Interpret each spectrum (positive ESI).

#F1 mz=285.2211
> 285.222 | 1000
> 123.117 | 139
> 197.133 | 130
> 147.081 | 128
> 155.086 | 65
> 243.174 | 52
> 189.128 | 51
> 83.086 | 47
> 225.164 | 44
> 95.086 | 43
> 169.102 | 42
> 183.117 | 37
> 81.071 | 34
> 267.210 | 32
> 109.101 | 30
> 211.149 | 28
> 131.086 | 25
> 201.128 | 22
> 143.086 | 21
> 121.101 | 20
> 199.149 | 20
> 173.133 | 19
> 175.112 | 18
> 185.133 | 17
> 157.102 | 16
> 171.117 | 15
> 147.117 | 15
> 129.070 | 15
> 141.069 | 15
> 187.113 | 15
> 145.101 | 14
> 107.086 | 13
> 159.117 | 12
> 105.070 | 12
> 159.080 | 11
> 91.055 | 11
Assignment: C20H29O+; most likely C20H28O as [M+H]+. No structure assigned. Estimated probability 0.79. Retention time: 838 s.
Candidates for C20H28O [M+H]+, with the chance of each: 7-Dehydroabietanone, CC(C)c1ccc2c(c1)C(=O)CC1C(C)(C)CCCC21C, p=0.49 | other, p=0.51

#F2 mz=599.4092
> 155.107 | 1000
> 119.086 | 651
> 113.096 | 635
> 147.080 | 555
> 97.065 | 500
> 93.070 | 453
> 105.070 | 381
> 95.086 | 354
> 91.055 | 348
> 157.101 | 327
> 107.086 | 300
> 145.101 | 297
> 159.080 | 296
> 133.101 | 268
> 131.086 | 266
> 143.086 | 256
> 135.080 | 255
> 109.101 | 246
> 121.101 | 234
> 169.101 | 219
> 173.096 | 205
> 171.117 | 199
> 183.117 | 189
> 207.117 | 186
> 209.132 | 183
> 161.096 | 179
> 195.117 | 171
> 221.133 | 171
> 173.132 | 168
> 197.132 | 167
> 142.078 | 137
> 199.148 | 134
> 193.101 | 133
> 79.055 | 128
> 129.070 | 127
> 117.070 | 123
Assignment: Main product ions: 155.107 C9H15O2+, 147.080 C10H11O+, 119.086 C9H11+, 113.096 C7H13O+, 97.065 C6H9O+, 93.070 C7H9+. Ion formula C40H55O4+; adduct and structure open. Estimated probability 0.92. Retention time: 843 s.

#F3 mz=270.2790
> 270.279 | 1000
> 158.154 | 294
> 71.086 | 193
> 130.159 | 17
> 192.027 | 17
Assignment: C17H36NO+; most likely C17H35NO as [M+H]+. No structure assigned. Estimated probability 0.80. Retention time: 843 s.
Candidates for C17H35NO [M+H]+, with the chance of each: 7-methyl-N-octyloctanamide, CCCCCCCCNC(=O)CCCCCC(C)C, p=0.20 | N-octylnonanamide, CCCCCCCCNC(=O)CCCCCCCC, p=0.08 | Capsi-amide, CC(=O)NCCCCCCCCCCCCC(C)C, p=0.03 | other, p=0.69

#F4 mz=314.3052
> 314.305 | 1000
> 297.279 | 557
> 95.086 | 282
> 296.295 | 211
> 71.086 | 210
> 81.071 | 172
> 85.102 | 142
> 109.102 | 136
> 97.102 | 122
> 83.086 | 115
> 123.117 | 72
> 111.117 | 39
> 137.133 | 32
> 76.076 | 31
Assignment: Main product ions: 297.279 C19H37O2+, 296.295 C19H38NO+, 95.086 C7H11+. Level 3: C19H39NO2 | [M+H]+ | Heptadecanoyl Ethanolamide or isomer | CCCCCCCCCCCCCCCCC(=O)NCCO Lipid shorthand: NAE 17:0. The spectrum does not place double bonds or branches. Retention time: 850 s.

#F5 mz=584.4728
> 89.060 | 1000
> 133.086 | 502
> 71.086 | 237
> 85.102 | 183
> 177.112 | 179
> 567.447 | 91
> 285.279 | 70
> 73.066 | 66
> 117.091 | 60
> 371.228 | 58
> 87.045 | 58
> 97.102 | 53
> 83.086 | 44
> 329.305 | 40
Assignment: Peaks explained: 133.086 C6H13O3+, 89.060 C4H9O2+, 71.086 C5H11+. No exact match. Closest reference: Polidocanol, CCCCCCCCCCCCOCCOCCOCCOCCOCCOCCOCCOCCOCCO ([M+NH4]+ 600.4681), shifted by -15.9949 (-O). 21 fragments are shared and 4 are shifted. Formula C30H62O9, [M+NH4]+. Probably one oxygen fewer (a deoxy form); the site is not known. The scaffold is a hypothesis. Retention time: 855 s.

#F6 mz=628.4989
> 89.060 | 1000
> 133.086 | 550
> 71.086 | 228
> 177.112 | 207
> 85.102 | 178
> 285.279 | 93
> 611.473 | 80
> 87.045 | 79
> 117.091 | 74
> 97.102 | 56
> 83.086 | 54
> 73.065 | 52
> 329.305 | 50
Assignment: Level 3: related to the [M+NH4]+ ion of Polidocanol, CCCCCCCCCCCCOCCOCCOCCOCCOCCOCCOCCOCCOCCO, with +C2H4 (+28.0313 Da). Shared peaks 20, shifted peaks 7. That gives C32H66O10 ([M+NH4]+). Reads as C2H4 more (chain two carbons longer, or two methyls). Retention time: 856 s.

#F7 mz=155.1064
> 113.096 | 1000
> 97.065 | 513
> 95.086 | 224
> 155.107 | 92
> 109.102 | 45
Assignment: Ion formula C9H15O2+; adduct and structure open. Estimated probability 1.00. Retention time: 861 s.

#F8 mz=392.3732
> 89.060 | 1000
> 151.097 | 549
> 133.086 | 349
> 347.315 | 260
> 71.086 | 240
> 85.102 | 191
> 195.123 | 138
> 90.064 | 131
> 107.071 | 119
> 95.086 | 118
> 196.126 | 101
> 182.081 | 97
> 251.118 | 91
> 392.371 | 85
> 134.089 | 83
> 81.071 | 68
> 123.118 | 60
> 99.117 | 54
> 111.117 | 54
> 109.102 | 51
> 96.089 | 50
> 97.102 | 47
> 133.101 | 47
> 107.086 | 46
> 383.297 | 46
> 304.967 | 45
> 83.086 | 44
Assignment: Assigned ions: 347.315 C20H43O4+, 151.097 C6H15O4+, 71.086 C5H11+. C22H50NO4+; most likely C22H46O4 as [M+NH4]+. No structure assigned. Class: Organooxygen compounds. Estimated probability 0.93. Retention time: 863 s.
Candidates for C22H46O4 [M+NH4]+, with the chance of each: 2-[2-(2-hexadecoxyethoxy)ethoxy]ethanol, CCCCCCCCCCCCCCCCOCCOCCOCCO, p=0.50 | other, p=0.50

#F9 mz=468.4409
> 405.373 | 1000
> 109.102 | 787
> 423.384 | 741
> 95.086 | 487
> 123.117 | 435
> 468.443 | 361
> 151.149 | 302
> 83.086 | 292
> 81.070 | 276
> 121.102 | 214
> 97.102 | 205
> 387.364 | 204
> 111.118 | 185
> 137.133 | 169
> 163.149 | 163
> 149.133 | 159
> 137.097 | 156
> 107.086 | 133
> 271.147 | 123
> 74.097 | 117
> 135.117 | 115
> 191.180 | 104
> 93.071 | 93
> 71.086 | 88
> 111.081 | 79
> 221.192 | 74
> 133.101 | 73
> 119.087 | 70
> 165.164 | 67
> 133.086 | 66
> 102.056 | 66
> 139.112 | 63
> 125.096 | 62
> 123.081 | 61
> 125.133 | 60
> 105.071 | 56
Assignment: Assigned ions: 423.384 C27H51O3+, 405.373 C27H49O2+, 109.102 C8H13+, 95.086 C7H11+. Ion formula C29H58NO3+; adduct and structure open. Estimated probability 0.99. Retention time: 865 s.

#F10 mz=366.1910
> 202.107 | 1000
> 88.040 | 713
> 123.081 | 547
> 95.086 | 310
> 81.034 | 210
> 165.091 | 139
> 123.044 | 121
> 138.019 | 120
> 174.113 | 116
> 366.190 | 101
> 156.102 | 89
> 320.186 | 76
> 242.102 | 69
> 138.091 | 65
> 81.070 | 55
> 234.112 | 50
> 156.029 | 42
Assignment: Assigned ions: 202.107 C9H16NO4+, 123.081 C8H11O+, 95.086 C7H11+, 88.040 C3H6NO2+. Ion formula C19H28NO6+; adduct and structure open. Estimated probability 0.99. Retention time: 865 s.

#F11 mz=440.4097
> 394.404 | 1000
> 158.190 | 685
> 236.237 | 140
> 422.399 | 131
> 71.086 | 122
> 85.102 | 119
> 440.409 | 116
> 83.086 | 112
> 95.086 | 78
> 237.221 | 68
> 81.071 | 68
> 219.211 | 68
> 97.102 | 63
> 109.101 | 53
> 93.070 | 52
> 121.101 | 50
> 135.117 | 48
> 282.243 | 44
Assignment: C27H54NO3+; most likely C27H53NO3 as [M+H]+. No structure assigned. Class: Fatty Acyls. Estimated probability 0.99. Retention time: 867 s.

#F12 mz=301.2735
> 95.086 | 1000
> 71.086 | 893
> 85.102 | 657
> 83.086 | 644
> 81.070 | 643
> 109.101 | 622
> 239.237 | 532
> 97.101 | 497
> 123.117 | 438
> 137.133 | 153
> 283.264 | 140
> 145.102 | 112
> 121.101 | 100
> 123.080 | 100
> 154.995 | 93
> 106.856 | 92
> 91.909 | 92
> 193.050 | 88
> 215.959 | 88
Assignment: C18H37O3+; most likely C18H36O3 as [M+H]+. No structure assigned. Estimated probability 0.97. Retention time: 872 s.
Candidates for C18H36O3 [M+H]+, with the chance of each: 2-Hydroxyethyl palmitate, CCCCCCCCCCCCCCCC(=O)OCCO, p=0.50 | 2-hydroxypropyl pentadecanoate, CCCCCCCCCCCCCCC(=O)OCC(C)O, p=0.04 | other, p=0.46

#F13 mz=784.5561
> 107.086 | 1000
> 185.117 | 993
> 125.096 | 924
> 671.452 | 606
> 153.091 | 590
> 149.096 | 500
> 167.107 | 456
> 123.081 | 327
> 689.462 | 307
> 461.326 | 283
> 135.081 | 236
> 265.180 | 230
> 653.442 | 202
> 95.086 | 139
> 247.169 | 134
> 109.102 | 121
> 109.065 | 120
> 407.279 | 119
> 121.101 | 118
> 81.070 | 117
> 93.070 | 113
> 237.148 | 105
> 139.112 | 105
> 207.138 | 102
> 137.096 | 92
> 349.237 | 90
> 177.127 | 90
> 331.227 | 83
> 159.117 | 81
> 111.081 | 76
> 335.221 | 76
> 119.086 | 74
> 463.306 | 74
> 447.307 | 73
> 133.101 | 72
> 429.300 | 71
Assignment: Main product ions: 671.452 C40H63O8+, 185.117 C10H17O3+, 153.091 C9H13O2+, 149.096 C10H13O+, 125.096 C8H13O+, 107.086 C8H11+. C43H78NO11+; most likely C43H74O11 as [M+NH4]+. No structure assigned. Estimated probability 0.94. Retention time: 885 s.

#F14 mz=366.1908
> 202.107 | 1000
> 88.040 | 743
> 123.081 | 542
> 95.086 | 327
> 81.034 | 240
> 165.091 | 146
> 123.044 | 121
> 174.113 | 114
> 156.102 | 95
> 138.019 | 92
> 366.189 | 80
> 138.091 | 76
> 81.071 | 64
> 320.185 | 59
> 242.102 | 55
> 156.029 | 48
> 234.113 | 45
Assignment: Fragment formulas: 202.107 C9H16NO4+, 165.091 C10H13O2+, 123.081 C8H11O+, 95.086 C7H11+, 88.040 C3H6NO2+, 81.034 C5H5O+. C19H28NO6+; most likely C19H27NO6 as [M+H]+. No structure assigned. Estimated probability 0.97. Retention time: 891 s.
Candidates for C19H27NO6 [M+H]+, with the chance of each: Harzianic acid, CCCC=CC=CC(O)=C1C(=O)C(CC(O)(C(=O)O)C(C)C)N(C)C1=O, p=0.33 | other, p=0.67

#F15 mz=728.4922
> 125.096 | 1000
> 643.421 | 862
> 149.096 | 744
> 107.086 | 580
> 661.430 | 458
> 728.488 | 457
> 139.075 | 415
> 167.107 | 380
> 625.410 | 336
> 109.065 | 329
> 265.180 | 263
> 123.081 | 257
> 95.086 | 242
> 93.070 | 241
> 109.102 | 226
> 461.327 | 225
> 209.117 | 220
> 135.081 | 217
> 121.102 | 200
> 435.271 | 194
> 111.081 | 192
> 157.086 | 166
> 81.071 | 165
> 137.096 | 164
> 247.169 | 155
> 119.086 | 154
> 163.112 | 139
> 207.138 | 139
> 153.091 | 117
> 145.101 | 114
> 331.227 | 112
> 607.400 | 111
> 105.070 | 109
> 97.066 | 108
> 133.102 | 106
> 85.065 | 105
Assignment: C39H70NO11+; most likely C39H66O11 as [M+NH4]+. No structure assigned. Estimated probability 0.98. Retention time: 897 s.

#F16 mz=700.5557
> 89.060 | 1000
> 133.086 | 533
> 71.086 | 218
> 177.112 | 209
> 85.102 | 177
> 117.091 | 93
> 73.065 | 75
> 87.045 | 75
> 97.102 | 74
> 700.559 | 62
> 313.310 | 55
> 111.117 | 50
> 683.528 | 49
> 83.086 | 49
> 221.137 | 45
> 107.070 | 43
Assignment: C36H78NO11+; most likely C36H74O11 as [M+NH4]+. No structure assigned. Estimated probability 0.96. Retention time: 912 s.
Candidates for C36H74O11 [M+NH4]+, with the chance of each: CCCCCCCCCCCCCCCCOCCOCCOCCOCCOCCOCCOCCOCCOCCOCCO, p=0.50 | other, p=0.50

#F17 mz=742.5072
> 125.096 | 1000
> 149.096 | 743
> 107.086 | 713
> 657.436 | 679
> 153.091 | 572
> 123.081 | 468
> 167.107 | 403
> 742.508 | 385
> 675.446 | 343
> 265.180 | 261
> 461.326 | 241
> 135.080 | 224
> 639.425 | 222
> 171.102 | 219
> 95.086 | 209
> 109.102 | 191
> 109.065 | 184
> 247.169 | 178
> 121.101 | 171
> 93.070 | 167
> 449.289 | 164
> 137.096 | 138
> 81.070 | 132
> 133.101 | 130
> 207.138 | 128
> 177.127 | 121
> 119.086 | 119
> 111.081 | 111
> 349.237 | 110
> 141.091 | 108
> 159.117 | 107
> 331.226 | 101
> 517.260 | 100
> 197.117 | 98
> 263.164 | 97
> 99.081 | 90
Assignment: Main product ions: 149.096 C10H13O+, 125.096 C8H13O+, 107.086 C8H11+. [M+NH4]+ of C40H68O11: Nigericin, COC1CC(CC2CCC(C)C(C(C)C(=O)O)O2)OC2(OC(C)(C3CCC(C)(C4OC(C5OC(O)(CO)C(C)CC5C)CC4C)O3)CC2C)C1C, or an isomer much like it. Estimated probability 0.93. Retention time: 914 s.
Candidates for C40H68O11 [M+NH4]+, with the chance of each: Nigericin, COC1CC(CC2CCC(C)C(C(C)C(=O)O)O2)OC2(OC(C)(C3CCC(C)(C4OC(C5OC(O)(CO)C(C)CC5C)CC4C)O3)CC2C)C1C, p=0.40 | Abierixin, COC1CC(CC(O)CCC(C)C=C(C)C(=O)O)OC2(OC(C)(C3CCC(C)(C4OC(C5OC(O)(CO)C(C)CC5C)CC4C)O3)CC2C)C1C, p=0.12 | CC1CC(C)C(O)(CO)OC1C1CC(C)C(C2(C)CCC(C3(C)CC(C)C4(OC(CC5CCC(C)C(C(C)C(=O)O)O5)CC(CO)C4C)O3)O2)O1, p=0.04 | other, p=0.44

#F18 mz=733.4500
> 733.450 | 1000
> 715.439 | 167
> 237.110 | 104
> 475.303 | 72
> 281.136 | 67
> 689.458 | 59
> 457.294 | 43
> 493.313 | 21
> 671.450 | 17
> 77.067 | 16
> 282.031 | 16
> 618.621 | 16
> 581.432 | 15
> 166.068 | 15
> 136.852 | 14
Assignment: C39H66NaO11+; most likely C39H66O11 as [M+Na]+. No structure assigned. Estimated probability 0.98. Retention time: 925 s.
Candidates for C39H66O11 [M+Na]+, with the chance of each: O-Demethylabierixin, CC(=CC(C)C(=O)O)CCC(O)CC1CC(O)C(C)C2(O1)OC(C)(C1CCC(C)(C3OC(C4OC(O)(CO)C(C)CC4C)CC3C)O1)CC2C, p=0.19 | CC1CC(C)C(O)(CO)OC1C1CC(C)C(C2(C)CCC(C3(C)CC(C)C4(OC(CC5CCC(C)C(C(C)C(=O)O)O5)CC(O)C4C)O3)O2)O1 (in silico), p=0.14 | other, p=0.67

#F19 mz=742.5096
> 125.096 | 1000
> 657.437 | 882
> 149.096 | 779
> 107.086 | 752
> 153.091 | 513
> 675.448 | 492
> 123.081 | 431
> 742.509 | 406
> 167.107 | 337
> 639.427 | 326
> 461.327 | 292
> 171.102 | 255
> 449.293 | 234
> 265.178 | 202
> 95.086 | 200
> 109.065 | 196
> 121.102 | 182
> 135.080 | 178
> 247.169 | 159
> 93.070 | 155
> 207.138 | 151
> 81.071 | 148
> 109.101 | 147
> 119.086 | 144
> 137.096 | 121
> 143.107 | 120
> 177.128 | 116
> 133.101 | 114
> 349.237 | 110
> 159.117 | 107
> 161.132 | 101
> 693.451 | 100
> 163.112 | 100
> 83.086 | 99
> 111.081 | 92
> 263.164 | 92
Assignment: [M+NH4]+ of C40H68O11: Nigericin, COC1CC(CC2CCC(C)C(C(C)C(=O)O)O2)OC2(OC(C)(C3CCC(C)(C4OC(C5OC(O)(CO)C(C)CC5C)CC4C)O3)CC2C)C1C, or an isomer much like it. Estimated probability 0.93. Retention time: 940 s.
Candidates for C40H68O11 [M+NH4]+, with the chance of each: Nigericin, COC1CC(CC2CCC(C)C(C(C)C(=O)O)O2)OC2(OC(C)(C3CCC(C)(C4OC(C5OC(O)(CO)C(C)CC5C)CC4C)O3)CC2C)C1C, p=0.40 | Abierixin, COC1CC(CC(O)CCC(C)C=C(C)C(=O)O)OC2(OC(C)(C3CCC(C)(C4OC(C5OC(O)(CO)C(C)CC5C)CC4C)O3)CC2C)C1C, p=0.12 | CC1CC(C)C(O)(CO)OC1C1CC(C)C(C2(C)CCC(C3(C)CC(C)C4(OC(CC5CCC(C)C(C(C)C(=O)O)O5)CC(CO)C4C)O3)O2)O1, p=0.04 | other, p=0.44

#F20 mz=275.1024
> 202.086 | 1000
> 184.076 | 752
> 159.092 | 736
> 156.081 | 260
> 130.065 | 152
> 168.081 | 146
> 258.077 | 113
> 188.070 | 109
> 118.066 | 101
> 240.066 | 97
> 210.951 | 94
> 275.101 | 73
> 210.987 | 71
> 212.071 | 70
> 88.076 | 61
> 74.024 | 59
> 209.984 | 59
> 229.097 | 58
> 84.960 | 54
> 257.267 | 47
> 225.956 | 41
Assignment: Ion C14H15N2O4+; neutral C14H14N2O4, RDBE 9; structure open. Retention time: 952 s.

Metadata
Organisms in the study include: Fungi, Bacteria, Eukaryota
Preparation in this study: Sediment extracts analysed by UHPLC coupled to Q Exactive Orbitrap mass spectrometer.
Material: ocean sediment
Method: UHPLC Q Exactive Orbitrap
Data set: Ocean Sediments
Repository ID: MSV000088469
